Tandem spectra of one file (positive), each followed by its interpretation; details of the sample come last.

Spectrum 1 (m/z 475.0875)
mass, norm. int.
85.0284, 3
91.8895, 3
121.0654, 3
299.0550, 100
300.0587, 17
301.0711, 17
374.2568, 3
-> Composition C22H19O12+; not identified further. Elutes at 187 s.
Fragment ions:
  299.0550 = C16H11O6+
  301.0711 = C16H13O6+

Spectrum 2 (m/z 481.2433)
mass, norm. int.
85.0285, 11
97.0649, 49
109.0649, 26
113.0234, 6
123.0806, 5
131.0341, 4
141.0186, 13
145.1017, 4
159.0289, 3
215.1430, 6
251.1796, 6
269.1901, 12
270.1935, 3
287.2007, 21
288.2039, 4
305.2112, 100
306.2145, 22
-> C25H37O9+; most likely C25H36O9 as [M+H]+. No structure assigned. Class: Steroids and steroid derivatives. Elutes at 181 s.
Fragment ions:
  85.0285 = C4H5O2+
  97.0649 = C6H9O+
  109.0649 = C7H9O+
  113.0234 = C5H5O3+
  123.0806 = C8H11O+
  131.0341 = C5H7O4+
  141.0186 = C6H5O4+
  145.1017 = C11H13+
  215.1430 = C15H19O+
  251.1796 = C19H23+
  269.1901 = C19H25O+
  287.2007 = C19H27O2+
  305.2112 = C19H29O3+

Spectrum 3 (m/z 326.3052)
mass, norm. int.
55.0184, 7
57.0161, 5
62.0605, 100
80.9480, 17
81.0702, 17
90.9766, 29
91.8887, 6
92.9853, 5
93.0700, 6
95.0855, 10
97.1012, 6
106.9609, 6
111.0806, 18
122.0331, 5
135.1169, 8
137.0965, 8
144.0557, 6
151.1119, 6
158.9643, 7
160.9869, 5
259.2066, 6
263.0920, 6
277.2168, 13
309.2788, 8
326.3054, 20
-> Fragments are those of a N-acylethanolamine. Mass fits NAE 18:1, C20H39NO2, as [M+H]+. Elutes at 380 s.
Fragment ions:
  55.0184 = C3H3O+
  62.0605 = C2H8NO+
  81.0702 = C6H9+
  93.0700 = C7H9+
  95.0855 = C7H11+
  97.1012 = C7H13+
  111.0806 = C7H11O+
  135.1169 = C10H15+
  137.0965 = C9H13O+
  151.1119 = C10H15O+
  309.2788 = C20H37O2+ loss of NH3
  326.3054 = precursor

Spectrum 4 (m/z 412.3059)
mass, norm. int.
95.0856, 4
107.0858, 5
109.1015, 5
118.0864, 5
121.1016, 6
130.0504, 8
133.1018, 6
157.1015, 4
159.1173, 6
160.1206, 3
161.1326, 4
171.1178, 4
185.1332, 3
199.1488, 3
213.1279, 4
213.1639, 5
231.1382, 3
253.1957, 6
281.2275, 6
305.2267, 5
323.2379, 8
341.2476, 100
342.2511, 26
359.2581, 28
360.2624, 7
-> Composition C23H42NO5+; not identified further. Elutes at 239 s.
Fragment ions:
  107.0858 = C8H11+
  109.1015 = C8H13+
  121.1016 = C9H13+
  133.1018 = C10H13+
  157.1015 = C12H13+
  159.1173 = C12H15+
  213.1279 = C15H17O+
  213.1639 = C16H21+
  281.2275 = C21H29+
  323.2379 = C23H31O+ loss of H11NO4
  341.2476 = C23H33O2+ loss of H9NO3
  359.2581 = C23H35O3+ loss of 2 H2O + NH3

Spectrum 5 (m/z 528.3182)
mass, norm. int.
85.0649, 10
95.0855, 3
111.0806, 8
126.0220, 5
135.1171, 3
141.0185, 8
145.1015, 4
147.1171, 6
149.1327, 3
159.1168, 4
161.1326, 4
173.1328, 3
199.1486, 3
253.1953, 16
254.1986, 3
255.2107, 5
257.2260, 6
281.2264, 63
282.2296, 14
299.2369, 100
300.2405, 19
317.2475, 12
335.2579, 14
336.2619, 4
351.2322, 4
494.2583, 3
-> C27H46NO9+; most likely C27H42O9 as [M+NH4]+. No structure assigned. Elutes at 228 s.
Fragment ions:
  85.0649 = C5H9O+
  111.0806 = C7H11O+
  141.0185 = C6H5O4+
  147.1171 = C11H15+
  159.1168 = C12H15+
  253.1953 = C19H25+
  255.2107 = C19H27+
  257.2260 = C19H29+
  281.2264 = C21H29+
  299.2369 = C21H31O+
  317.2475 = C21H33O2+
  335.2579 = C21H35O3+

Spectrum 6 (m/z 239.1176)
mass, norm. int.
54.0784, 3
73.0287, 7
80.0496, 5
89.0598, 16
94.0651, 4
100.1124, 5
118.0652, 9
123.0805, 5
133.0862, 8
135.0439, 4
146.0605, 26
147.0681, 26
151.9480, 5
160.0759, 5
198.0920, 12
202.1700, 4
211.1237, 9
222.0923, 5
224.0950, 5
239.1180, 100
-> Composition C15H15N2O+; not identified further. Elutes at 193 s.
Fragment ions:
  80.0496 = C5H6N+
  94.0651 = C6H8N+
  118.0652 = C8H8N+
  123.0805 = C8H11O+
  146.0605 = C9H8NO+ loss of C6H7N
  147.0681 = C9H9NO+•
  160.0759 = C10H10NO+ loss of C5H5N
  198.0920 = C13H12NO+ loss of C2H3N
  211.1237 = C14H15N2+ loss of CO
  222.0923 = C15H12NO+ loss of NH3
  224.0950 = C14H12N2O+•
  239.1180 = precursor

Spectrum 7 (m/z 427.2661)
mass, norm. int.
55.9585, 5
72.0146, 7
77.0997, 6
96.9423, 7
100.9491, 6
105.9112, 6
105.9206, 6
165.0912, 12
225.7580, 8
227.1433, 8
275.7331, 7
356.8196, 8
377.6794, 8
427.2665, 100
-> Unassigned. Elutes at 248 s.

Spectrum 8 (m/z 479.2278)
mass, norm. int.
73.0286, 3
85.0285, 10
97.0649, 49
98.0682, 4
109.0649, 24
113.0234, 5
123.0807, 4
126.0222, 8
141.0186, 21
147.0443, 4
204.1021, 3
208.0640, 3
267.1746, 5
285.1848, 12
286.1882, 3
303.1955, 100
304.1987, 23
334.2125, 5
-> C25H35O9+; most likely C25H34O9 as [M+H]+. No structure assigned. Elutes at 194 s.
Fragment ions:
  85.0285 = C4H5O2+
  97.0649 = C6H9O+
  109.0649 = C7H9O+
  113.0234 = C5H5O3+
  141.0186 = C6H5O4+
  267.1746 = C19H23O+
  285.1848 = C19H25O2+
  303.1955 = C19H27O3+
Structure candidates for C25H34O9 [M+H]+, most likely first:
  4-Hadg, CC12CCC3C(CCC4=C(OC5OC(C(=O)O)C(O)C(O)C5O)C(=O)CCC43C)C1CCC2=O 7%
  CC12CCC(=O)C=C1CCC1C2CCC2(C)C(OC3OC(C(=O)O)C(O)C(O)C3O)C(=O)CC12 (in silico) 3%
  none of these 90%

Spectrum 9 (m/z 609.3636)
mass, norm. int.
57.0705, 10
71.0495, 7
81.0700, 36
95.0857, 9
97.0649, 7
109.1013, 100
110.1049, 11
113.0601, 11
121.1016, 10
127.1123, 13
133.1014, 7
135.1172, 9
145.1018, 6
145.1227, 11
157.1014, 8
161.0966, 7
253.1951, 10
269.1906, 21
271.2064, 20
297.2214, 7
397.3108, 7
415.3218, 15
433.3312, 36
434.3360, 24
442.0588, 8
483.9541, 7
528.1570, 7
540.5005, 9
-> Composition C33H53O10+; not identified further. Class: Steroids and steroid derivatives. Elutes at 260 s.
Fragment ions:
  57.0705 = C4H9+
  71.0495 = C4H7O+
  81.0700 = C6H9+
  95.0857 = C7H11+
  97.0649 = C6H9O+
  109.1013 = C8H13+
  113.0601 = C6H9O2+
  121.1016 = C9H13+
  127.1123 = C8H15O+
  133.1014 = C10H13+
  135.1172 = C10H15+
  145.1018 = C11H13+
  145.1227 = C8H17O2+
  157.1014 = C12H13+
  161.0966 = C11H13O+
  253.1951 = C19H25+
  269.1906 = C19H25O+
  271.2064 = C19H27O+
  297.2214 = C21H29O+
  397.3108 = C27H41O2+
  415.3218 = C27H43O3+
  433.3312 = C27H45O4+

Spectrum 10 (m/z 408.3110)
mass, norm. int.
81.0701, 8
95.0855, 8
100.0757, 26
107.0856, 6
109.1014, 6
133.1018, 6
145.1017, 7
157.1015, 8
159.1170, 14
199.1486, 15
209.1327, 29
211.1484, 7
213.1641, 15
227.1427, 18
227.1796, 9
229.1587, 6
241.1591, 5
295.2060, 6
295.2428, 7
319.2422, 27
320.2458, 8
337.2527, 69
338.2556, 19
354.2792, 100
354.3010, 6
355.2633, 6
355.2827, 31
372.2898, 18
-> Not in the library, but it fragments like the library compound (CC(CCC(=O)OCCN)C1CCC2C3C(O)CC4CC(O)CCC4(C)C3CC(O)C12C) offset by -44.0262 = -C2H4O. Likely C24H41NO4, observed as [M+H]+. The link is tentative. Elutes at 234 s.
Fragment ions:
  95.0855 = C7H11+
  100.0757 = C5H10NO+
  107.0856 = C8H11+
  109.1014 = C8H13+
  133.1018 = C10H13+
  157.1015 = C12H13+
  159.1170 = C12H15+
  199.1486 = C15H19+
  209.1327 = C16H17+
  211.1484 = C16H19+
  213.1641 = C16H21+
  295.2428 = C22H31+
  319.2422 = C24H31+ loss of H11NO4
  337.2527 = C24H33O+ loss of H9NO3
  354.2792 = C24H36NO+ loss of 3 H2O
  355.2633 = C24H35O2+ loss of 2 H2O + NH3
  372.2898 = C24H38NO2+ loss of 2 H2O

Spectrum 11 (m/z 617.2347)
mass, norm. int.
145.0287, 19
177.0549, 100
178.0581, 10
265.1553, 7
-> Composition C30H37N2O12+; not identified further. Elutes at 176 s.
Fragment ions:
  145.0287 = C9H5O2+
  177.0549 = C10H9O3+
  265.1553 = C14H21N2O3+

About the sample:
Source: Mus musculus
MS platform: Q Exactive
Preparation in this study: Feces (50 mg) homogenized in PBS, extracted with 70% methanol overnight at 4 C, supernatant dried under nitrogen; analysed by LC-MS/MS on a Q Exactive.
Sample: material: feces
Project: Mono-Colonized GF Reporter Mice
Accession: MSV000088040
